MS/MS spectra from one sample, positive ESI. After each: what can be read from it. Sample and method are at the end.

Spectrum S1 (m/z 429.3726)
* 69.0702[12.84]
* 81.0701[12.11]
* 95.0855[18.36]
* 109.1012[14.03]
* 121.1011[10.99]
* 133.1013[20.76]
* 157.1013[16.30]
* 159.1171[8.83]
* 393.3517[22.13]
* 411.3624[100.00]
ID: Likely formula C29H48O2 ([M+H]+, ion C29H49O2+). Observed at 450 s.
Fragment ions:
  69.0702 = C5H9+
  81.0701 = C6H9+
  95.0855 = C7H11+
  109.1012 = C8H13+
  157.1013 = C12H13+
  159.1171 = C12H15+
  393.3517 = C29H45+ (2 H2O lost)
  411.3624 = C29H47O+ (H2O lost)
Ranked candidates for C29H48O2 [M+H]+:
  6alpha-hydroxystigmast-4-en-3-one, CCC(CCC(C)C1CCC2C3CC(O)C4=CC(=O)CCC4(C)C3CCC12C)C(C)C 0.09
  CCC(CCC(C)C1CCC2C3C(=O)C=C4CC(O)CCC4(C)C3CCC12C)C(C)C 0.08
  other 0.83

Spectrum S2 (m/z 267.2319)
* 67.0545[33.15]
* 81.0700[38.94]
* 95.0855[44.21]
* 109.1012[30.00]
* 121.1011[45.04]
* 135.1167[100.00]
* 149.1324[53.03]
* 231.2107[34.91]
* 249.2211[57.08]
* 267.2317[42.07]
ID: The ion is C17H31O2+. Observed at 496 s.
Fragment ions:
  67.0545 = C5H7+
  81.0700 = C6H9+
  95.0855 = C7H11+
  109.1012 = C8H13+
  149.1324 = C11H17+
  231.2107 = C17H27+ (2 H2O lost)
  249.2211 = C17H29O+ (H2O lost)
  267.2317 = C17H31O2+ precursor

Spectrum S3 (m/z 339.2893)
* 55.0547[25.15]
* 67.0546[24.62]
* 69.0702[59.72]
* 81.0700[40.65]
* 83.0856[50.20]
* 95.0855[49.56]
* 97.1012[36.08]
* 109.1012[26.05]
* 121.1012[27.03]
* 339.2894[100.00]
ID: The ion is C21H39O3+. Observed at 471 s.
Fragment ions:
  55.0547 = C4H7+
  67.0546 = C5H7+
  69.0702 = C5H9+
  81.0700 = C6H9+
  83.0856 = C6H11+
  95.0855 = C7H11+
  97.1012 = C7H13+
  109.1012 = C8H13+
  339.2894 = C21H39O3+ precursor

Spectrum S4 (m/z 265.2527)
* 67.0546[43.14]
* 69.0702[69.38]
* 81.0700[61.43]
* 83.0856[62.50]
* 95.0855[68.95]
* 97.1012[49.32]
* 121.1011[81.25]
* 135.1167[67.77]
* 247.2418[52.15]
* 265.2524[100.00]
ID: The ion is C18H33O+. Likely class: Fatty Acyls. Observed at 470 s.
Fragment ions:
  67.0546 = C5H7+
  69.0702 = C5H9+
  81.0700 = C6H9+
  83.0856 = C6H11+
  95.0855 = C7H11+
  97.1012 = C7H13+
  247.2418 = C18H31+ (H2O lost)
  265.2524 = C18H33O+ precursor

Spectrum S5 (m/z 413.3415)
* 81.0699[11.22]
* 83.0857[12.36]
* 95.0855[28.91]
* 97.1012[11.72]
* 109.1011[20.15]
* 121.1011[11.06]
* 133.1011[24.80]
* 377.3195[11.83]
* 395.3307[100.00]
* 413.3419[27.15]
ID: The ion is C28H45O2+. Observed at 492 s.
Fragment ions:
  81.0699 = C6H9+
  83.0857 = C6H11+
  95.0855 = C7H11+
  97.1012 = C7H13+
  109.1011 = C8H13+
  377.3195 = C28H41+ (2 H2O lost)
  395.3307 = C28H43O+ (H2O lost)
  413.3419 = C28H45O2+ precursor
Ranked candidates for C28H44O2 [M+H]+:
  1alpha-hydroxyvitamin D2, C=C1C(=CC=C2CCCC3(C)C2CCC3C(C)C=CC(C)C(C)C)CC(O)CC1O 0.06
  3beta-hydroxyergosta-8,24(28)-dien-7-one, C=C(CCC(C)C1CCC2C3=C(CCC21C)C1(C)CCC(O)CC1CC3=O)C(C)C 0.05
  other 0.89

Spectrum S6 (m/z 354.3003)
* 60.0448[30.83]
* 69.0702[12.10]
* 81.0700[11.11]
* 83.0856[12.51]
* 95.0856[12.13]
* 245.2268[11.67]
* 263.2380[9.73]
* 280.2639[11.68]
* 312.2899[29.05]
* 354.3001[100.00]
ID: The ion is C21H40NO3+. Observed at 499 s.
Fragment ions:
  60.0448 = C2H6NO+
  69.0702 = C5H9+
  81.0700 = C6H9+
  83.0856 = C6H11+
  95.0856 = C7H11+
  245.2268 = C18H29+
  280.2639 = C18H34NO+ (C3H6O2 lost)
  312.2899 = C19H38NO2+ (C2H2O lost)
  354.3001 = C21H40NO3+ precursor

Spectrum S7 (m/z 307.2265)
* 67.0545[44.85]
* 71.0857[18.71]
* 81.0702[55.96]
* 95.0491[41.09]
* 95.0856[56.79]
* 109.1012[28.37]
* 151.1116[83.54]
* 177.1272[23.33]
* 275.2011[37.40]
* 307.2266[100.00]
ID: The ion is C19H31O3+. Observed at 495 s.
Fragment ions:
  67.0545 = C5H7+
  71.0857 = C5H11+
  81.0702 = C6H9+
  95.0491 = C6H7O+
  95.0856 = C7H11+
  109.1012 = C8H13+
  151.1116 = C10H15O+
  177.1272 = C12H17O+
  275.2011 = C18H27O2+ (CH4O lost)
  307.2266 = C19H31O3+ precursor

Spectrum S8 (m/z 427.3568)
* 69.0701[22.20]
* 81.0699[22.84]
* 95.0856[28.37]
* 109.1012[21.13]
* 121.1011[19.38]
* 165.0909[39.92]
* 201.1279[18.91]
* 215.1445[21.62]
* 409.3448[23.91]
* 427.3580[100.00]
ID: The ion is C29H47O2+. Likely class: Steroids and steroid derivatives. Observed at 483 s.
Fragment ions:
  69.0701 = C5H9+
  81.0699 = C6H9+
  95.0856 = C7H11+
  109.1012 = C8H13+
  165.0909 = C10H13O2+
  201.1279 = C14H17O+
  427.3580 = C29H47O2+ precursor
Ranked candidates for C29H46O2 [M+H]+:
  Stigmast-4-ene-3,6-dione, CCC(CCC(C)C1CCC2C3CC(=O)C4=CC(=O)CCC4(C)C3CCC12C)C(C)C 0.15
  CCC(CCC(C)C1CCC2(C)C1CCC1C2CC(=O)C2=CC(=O)CCC21C)C(C)C 0.03
  other 0.82

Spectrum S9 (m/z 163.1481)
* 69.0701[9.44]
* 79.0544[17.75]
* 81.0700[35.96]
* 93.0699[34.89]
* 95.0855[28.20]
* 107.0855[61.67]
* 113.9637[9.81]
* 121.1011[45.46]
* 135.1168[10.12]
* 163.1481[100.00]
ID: The ion is C12H19+. Observed at 481 s.
Fragment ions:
  69.0701 = C5H9+ (C7H10 lost)
  79.0544 = C6H7+ (C6H12 lost)
  81.0700 = C6H9+ (C6H10 lost)
  93.0699 = C7H9+ (C5H10 lost)
  95.0855 = C7H11+ (C5H8 lost)
  107.0855 = C8H11+ (C4H8 lost)
  163.1481 = C12H19+ precursor

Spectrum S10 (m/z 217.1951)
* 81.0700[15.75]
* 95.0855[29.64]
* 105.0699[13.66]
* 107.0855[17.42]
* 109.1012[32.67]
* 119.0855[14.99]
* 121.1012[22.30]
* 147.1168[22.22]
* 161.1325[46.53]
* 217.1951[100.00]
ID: The ion is C16H25+. Observed at 485 s.
Fragment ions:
  81.0700 = C6H9+
  95.0855 = C7H11+
  105.0699 = C8H9+
  107.0855 = C8H11+
  109.1012 = C8H13+
  119.0855 = C9H11+ (C7H14 lost)
  147.1168 = C11H15+ (C5H10 lost)
  161.1325 = C12H17+ (C4H8 lost)
  217.1951 = C16H25+ precursor

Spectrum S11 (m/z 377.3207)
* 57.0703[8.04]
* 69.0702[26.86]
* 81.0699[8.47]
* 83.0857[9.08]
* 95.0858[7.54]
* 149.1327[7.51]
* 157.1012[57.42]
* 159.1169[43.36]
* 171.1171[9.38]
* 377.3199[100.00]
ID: The ion is C28H41+. Observed at 459 s.
Fragment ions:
  57.0703 = C4H9+
  69.0702 = C5H9+
  81.0699 = C6H9+
  83.0857 = C6H11+
  95.0858 = C7H11+
  149.1327 = C11H17+
  157.1012 = C12H13+
  159.1169 = C12H15+
  171.1171 = C13H15+
  377.3199 = C28H41+ precursor
Ranked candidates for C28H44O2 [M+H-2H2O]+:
  CC1=C(C=CC2=CCCC3(C)C2CCC3C(C)C=CC(C)C(C)C)CC(O)CC1O 0.06
  CC(C)C(C)C=CC(C)C1CCC2C3=C(CCC21C)C1(C)CCC(O)CC1(O)C=C3 (in silico) 0.05
  other 0.89

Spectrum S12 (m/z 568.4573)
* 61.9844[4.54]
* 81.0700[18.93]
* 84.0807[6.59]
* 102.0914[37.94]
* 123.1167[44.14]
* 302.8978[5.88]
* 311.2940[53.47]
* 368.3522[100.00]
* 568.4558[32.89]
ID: The ion is C33H62NO6+. Observed at 489 s.
Fragment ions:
  81.0700 = C6H9+
  84.0807 = C5H10N+
  102.0914 = C5H12NO+
  123.1167 = C9H15+
  311.2940 = C20H39O2+
  368.3522 = C23H46NO2+
  568.4558 = C33H62NO6+ precursor

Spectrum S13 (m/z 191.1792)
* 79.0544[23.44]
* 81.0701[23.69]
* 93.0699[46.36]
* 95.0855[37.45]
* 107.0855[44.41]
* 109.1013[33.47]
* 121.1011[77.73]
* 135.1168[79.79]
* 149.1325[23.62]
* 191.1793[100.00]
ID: The ion is C14H23+. Observed at 482 s.
Fragment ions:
  79.0544 = C6H7+
  81.0701 = C6H9+
  93.0699 = C7H9+ (C7H14 lost)
  95.0855 = C7H11+ (C7H12 lost)
  107.0855 = C8H11+ (C6H12 lost)
  109.1013 = C8H13+ (C6H10 lost)
  149.1325 = C11H17+ (C3H6 lost)
  191.1793 = C14H23+ precursor

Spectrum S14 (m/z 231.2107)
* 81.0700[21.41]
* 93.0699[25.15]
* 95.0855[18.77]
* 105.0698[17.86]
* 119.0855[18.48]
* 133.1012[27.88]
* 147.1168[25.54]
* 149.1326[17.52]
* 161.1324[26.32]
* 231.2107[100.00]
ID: The ion is C17H27+. Observed at 454 s.
Fragment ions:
  81.0700 = C6H9+
  93.0699 = C7H9+
  95.0855 = C7H11+
  105.0698 = C8H9+
  119.0855 = C9H11+
  147.1168 = C11H15+ (C6H12 lost)
  149.1326 = C11H17+ (C6H10 lost)
  161.1324 = C12H17+ (C5H10 lost)
  231.2107 = C17H27+ precursor

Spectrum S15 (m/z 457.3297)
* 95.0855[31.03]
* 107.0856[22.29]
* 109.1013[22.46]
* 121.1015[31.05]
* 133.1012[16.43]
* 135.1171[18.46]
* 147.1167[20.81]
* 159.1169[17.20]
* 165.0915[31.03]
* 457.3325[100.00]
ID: Best formula C29H44O4 as [M+H]+; not identified further. Observed at 468 s.
Fragment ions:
  95.0855 = C7H11+
  107.0856 = C8H11+
  109.1013 = C8H13+
  147.1167 = C11H15+
  159.1169 = C12H15+
  165.0915 = C10H13O2+
  457.3325 = C29H45O4+ precursor

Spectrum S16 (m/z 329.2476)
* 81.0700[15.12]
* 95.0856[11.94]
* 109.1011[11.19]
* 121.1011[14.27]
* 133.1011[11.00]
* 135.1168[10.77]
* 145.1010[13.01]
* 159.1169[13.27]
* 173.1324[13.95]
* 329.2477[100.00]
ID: The ion is C22H33O2+. Observed at 466 s.
Fragment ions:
  81.0700 = C6H9+
  95.0856 = C7H11+
  109.1011 = C8H13+
  145.1010 = C11H13+
  159.1169 = C12H15+
  173.1324 = C13H17+
  329.2477 = C22H33O2+ precursor

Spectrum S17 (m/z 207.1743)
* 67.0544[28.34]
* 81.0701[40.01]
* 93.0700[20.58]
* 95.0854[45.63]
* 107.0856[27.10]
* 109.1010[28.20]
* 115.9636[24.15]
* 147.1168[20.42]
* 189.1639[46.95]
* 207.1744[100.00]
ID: The ion is C14H23O+. Observed at 490 s.
Fragment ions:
  67.0544 = C5H7+
  81.0701 = C6H9+
  93.0700 = C7H9+
  95.0854 = C7H11+
  107.0856 = C8H11+
  109.1010 = C8H13+ (C6H10O lost)
  147.1168 = C11H15+ (C3H8O lost)
  189.1639 = C14H21+ (H2O lost)
  207.1744 = C14H23O+ precursor

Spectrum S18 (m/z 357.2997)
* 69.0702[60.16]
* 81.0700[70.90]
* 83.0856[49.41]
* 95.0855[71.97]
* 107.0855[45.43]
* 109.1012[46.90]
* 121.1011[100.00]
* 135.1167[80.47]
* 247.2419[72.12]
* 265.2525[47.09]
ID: Lipid MG 18:1 (C21H40O4, [M+H]+); chains and positions are not fixed. Observed at 472 s.
Fragment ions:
  69.0702 = C5H9+
  81.0700 = C6H9+
  83.0856 = C6H11+
  95.0855 = C7H11+
  107.0855 = C8H11+
  109.1012 = C8H13+
  247.2419 = C18H31+
  265.2525 = C18H33O+ (C3H8O3 lost)

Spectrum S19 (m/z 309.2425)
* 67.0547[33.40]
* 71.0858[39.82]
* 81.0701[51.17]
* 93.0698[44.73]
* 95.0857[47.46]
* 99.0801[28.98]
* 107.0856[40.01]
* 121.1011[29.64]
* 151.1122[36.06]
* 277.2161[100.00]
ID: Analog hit: FA 18:3;O | [M+H]+ | delta +14.0157 | +CH2. Ion C19H33O3+, neutral C19H32O3. Likely change: one more CH2 (methylated form or homolog). The formula is firmer than the structure. Observed at 493 s.
Fragment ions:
  67.0547 = C5H7+
  71.0858 = C5H11+
  81.0701 = C6H9+
  93.0698 = C7H9+
  95.0857 = C7H11+
  99.0801 = C6H11O+
  107.0856 = C8H11+
  151.1122 = C10H15O+
  277.2161 = C18H29O2+ (CH4O lost)

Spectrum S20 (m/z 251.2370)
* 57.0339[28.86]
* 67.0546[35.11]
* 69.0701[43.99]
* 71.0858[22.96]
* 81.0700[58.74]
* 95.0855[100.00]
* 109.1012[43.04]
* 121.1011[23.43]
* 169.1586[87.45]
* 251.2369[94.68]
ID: Likely formula C17H30O ([M+H]+, ion C17H31O+). Likely class: Organooxygen compounds. Observed at 472 s.
Fragment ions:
  57.0339 = C3H5O+
  67.0546 = C5H7+
  69.0701 = C5H9+
  71.0858 = C5H11+
  81.0700 = C6H9+
  95.0855 = C7H11+
  109.1012 = C8H13+
  169.1586 = C11H21O+ (C6H10 lost)
  251.2369 = C17H31O+ precursor
Ranked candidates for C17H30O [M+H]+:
  CCCCCCCCC(=O)C=CC1CCCCC1 (in silico) 0.11
  other 0.89

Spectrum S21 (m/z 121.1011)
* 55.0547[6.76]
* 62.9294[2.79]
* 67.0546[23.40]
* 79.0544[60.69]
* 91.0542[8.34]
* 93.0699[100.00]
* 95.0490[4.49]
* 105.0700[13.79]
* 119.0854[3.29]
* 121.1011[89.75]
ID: The ion is C9H13+. Observed at 481 s.
Fragment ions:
  55.0547 = C4H7+ (C5H6 lost)
  67.0546 = C5H7+ (C4H6 lost)
  79.0544 = C6H7+ (C3H6 lost)
  91.0542 = C7H7+ (C2H6 lost)
  93.0699 = C7H9+ (C2H4 lost)
  105.0700 = C8H9+ (CH4 lost)

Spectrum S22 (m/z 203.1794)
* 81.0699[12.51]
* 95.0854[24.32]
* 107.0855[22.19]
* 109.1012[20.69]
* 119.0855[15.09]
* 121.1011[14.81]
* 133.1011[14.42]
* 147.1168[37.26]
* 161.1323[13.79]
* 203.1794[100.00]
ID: The ion is C15H23+. Observed at 486 s.
Fragment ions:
  81.0699 = C6H9+
  95.0854 = C7H11+
  107.0855 = C8H11+ (C7H12 lost)
  109.1012 = C8H13+ (C7H10 lost)
  119.0855 = C9H11+ (C6H12 lost)
  147.1168 = C11H15+ (C4H8 lost)
  161.1323 = C12H17+ (C3H6 lost)
  203.1794 = C15H23+ precursor

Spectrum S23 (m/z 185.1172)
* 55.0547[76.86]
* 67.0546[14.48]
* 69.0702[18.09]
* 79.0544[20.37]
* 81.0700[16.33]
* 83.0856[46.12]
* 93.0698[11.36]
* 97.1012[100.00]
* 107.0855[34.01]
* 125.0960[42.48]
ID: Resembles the [M+H-H2O]+ spectrum of Azelaic acid (O=C(O)CCCCCCCC(=O)O, m/z 171.1016); the precursor differs by +CH2. That gives C10H17O3+. Suggests one more CH2 (methylated form or homolog). Observed at 456 s.
Fragment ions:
  55.0547 = C4H7+
  67.0546 = C5H7+
  69.0702 = C5H9+
  79.0544 = C6H7+
  81.0700 = C6H9+
  83.0856 = C6H11+
  93.0698 = C7H9+ (C3H8O3 lost)
  97.1012 = C7H13+ (C3H4O3 lost)
  107.0855 = C8H11+ (C2H6O3 lost)
  125.0960 = C8H13O+ (C2H4O2 lost)

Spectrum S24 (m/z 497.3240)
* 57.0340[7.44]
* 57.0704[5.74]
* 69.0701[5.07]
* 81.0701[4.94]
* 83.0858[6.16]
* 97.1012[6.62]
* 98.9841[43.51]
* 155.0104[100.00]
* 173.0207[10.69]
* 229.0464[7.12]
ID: Lipid LPG O-18:1 (C24H49O8P, [M+H]+); chains and positions are not fixed. Observed at 462 s.
Fragment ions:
  57.0340 = C3H5O+
  57.0704 = C4H9+
  69.0701 = C5H9+
  81.0701 = C6H9+
  83.0858 = C6H11+
  97.1012 = C7H13+
  98.9841 = H4O4P+
  155.0104 = C3H8O5P+
  173.0207 = C3H10O6P+
  229.0464 = C6H14O7P+

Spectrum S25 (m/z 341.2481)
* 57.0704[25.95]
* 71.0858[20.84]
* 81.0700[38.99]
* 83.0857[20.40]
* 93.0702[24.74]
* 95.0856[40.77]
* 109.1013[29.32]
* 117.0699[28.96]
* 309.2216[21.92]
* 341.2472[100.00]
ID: The ion is C23H33O2+. Observed at 444 s.
Fragment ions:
  57.0704 = C4H9+
  71.0858 = C5H11+
  81.0700 = C6H9+
  83.0857 = C6H11+
  93.0702 = C7H9+
  95.0856 = C7H11+
  109.1013 = C8H13+
  117.0699 = C9H9+
  309.2216 = C22H29O+ (CH4O lost)
  341.2472 = C23H33O2+ precursor

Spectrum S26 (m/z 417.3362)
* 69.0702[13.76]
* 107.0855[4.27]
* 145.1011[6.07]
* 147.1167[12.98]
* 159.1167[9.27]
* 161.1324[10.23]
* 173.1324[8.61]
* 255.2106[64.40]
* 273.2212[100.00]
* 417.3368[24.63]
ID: Putatively Tigogenin (C27H44O3, [M+H]+): CC1CCC2(OC1)OC1CC3C4CCC5CC(O)CCC5(C)C4CCC3(C)C1C2C. Observed at 489 s.
Fragment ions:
  69.0702 = C5H9+
  145.1011 = C11H13+
  147.1167 = C11H15+
  159.1167 = C12H15+
  161.1324 = C12H17+
  173.1324 = C13H17+
  255.2106 = C19H27+
  273.2212 = C19H29O+
  417.3368 = C27H45O3+ precursor

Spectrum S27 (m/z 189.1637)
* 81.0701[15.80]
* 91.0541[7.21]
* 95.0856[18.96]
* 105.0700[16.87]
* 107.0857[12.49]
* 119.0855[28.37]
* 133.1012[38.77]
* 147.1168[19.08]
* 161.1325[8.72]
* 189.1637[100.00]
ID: The ion is C14H21+. Possibly formed in the source. Observed at 487 s.
Fragment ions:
  81.0701 = C6H9+
  91.0541 = C7H7+ (C7H14 lost)
  95.0856 = C7H11+ (C7H10 lost)
  105.0700 = C8H9+ (C6H12 lost)
  107.0857 = C8H11+ (C6H10 lost)
  119.0855 = C9H11+ (C5H10 lost)
  147.1168 = C11H15+ (C3H6 lost)
  161.1325 = C12H17+ (C2H4 lost)
  189.1637 = C14H21+ precursor

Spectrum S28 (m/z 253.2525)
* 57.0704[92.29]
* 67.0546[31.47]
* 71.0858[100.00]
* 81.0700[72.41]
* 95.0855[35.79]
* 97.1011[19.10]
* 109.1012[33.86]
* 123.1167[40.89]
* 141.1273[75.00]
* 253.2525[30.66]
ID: The ion is C17H33O+. Observed at 491 s.
Fragment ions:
  57.0704 = C4H9+
  67.0546 = C5H7+
  71.0858 = C5H11+
  81.0700 = C6H9+
  95.0855 = C7H11+
  97.1011 = C7H13+
  109.1012 = C8H13+
  123.1167 = C9H15+
  141.1273 = C9H17O+
  253.2525 = C17H33O+ precursor

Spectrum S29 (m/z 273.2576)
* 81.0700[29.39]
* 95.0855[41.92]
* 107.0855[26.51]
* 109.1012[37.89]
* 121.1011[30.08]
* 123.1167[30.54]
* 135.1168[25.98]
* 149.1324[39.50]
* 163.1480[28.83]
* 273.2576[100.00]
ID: The ion is C20H33+. Observed at 487 s.
Fragment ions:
  81.0700 = C6H9+
  95.0855 = C7H11+
  107.0855 = C8H11+
  109.1012 = C8H13+
  123.1167 = C9H15+
  149.1324 = C11H17+
  163.1480 = C12H19+
  273.2576 = C20H33+ precursor

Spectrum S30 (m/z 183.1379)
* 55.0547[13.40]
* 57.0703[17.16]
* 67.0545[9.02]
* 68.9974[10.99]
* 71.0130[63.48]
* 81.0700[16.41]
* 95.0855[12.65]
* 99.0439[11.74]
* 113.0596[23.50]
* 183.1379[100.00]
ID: The ion is C11H19O2+. Observed at 473 s.
Fragment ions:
  55.0547 = C4H7+
  57.0703 = C4H9+
  67.0545 = C5H7+
  68.9974 = C3HO2+
  71.0130 = C3H3O2+
  81.0700 = C6H9+
  95.0855 = C7H11+ (C4H8O2 lost)
  99.0439 = C5H7O2+ (C6H12 lost)
  113.0596 = C6H9O2+ (C5H10 lost)
  183.1379 = C11H19O2+ precursor

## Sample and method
Source given for the study: environmental samples
Instrument: Q Exactive
Study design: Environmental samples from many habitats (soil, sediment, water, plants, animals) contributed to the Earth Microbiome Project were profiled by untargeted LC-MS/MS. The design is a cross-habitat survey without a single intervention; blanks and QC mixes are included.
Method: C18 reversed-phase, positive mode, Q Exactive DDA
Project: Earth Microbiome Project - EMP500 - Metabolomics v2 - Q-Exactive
